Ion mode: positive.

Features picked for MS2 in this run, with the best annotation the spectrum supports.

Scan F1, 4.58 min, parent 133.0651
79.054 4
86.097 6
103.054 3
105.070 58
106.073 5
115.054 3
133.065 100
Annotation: The ion is best explained as C9H9O+.

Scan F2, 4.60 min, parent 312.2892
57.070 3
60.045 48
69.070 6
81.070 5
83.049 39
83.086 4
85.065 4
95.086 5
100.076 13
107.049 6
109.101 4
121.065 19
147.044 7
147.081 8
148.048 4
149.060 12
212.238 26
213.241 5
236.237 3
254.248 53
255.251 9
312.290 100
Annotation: The ion is C19H38NO2+. (p = 0.97)

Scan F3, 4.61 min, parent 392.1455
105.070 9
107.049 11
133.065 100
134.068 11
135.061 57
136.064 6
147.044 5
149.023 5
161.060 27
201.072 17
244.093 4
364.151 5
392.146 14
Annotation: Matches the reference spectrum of Ezetimibe. Formula C24H21F2NO3, ion [M+H-H2O]+, structure O=C1C(CCC(O)c2ccc(F)cc2)C(c2ccc(O)cc2)N1c1ccc(F)cc1. Belongs to Lactams.

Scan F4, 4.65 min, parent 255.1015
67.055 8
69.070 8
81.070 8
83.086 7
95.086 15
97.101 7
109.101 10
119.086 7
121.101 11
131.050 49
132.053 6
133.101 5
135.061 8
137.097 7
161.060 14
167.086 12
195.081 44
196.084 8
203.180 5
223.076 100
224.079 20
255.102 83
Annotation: The ion is C16H15O3+. (p = 1.00)

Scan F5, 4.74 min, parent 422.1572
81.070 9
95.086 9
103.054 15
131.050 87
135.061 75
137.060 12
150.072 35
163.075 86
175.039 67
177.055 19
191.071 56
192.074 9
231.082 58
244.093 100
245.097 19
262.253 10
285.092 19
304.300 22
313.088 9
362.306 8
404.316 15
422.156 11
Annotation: Likely formula C25H21F2NO3 ([M+H]+, ion C25H22F2NO3+). (p = 0.91)

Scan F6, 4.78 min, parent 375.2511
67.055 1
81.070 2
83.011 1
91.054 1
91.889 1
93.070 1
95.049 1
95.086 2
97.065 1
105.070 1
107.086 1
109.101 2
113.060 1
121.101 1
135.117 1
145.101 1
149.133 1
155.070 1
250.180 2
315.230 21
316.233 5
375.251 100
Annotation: Likely formula C21H36O4 ([M+Na]+, ion C21H36NaO4+). (p = 0.93)

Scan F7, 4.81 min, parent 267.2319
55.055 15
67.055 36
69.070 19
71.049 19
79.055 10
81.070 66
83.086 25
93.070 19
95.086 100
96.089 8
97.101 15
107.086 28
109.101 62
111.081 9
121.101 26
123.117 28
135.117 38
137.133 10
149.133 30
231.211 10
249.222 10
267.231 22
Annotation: The ion is C17H31O2+. (p = 1.00)

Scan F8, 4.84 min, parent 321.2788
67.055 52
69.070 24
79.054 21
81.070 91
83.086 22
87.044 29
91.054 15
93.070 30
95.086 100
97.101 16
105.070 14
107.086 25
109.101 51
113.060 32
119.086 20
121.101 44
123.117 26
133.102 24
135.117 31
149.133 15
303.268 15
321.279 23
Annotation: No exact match. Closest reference: FA 18:2;O ([M+H-H2O]+ 279.2319), shifted by +42.0470 (+C3H6). Ion formula C21H37O2+. Most simply C3H6 more (longer chain), position undetermined. Treat the relationship as a lead only.
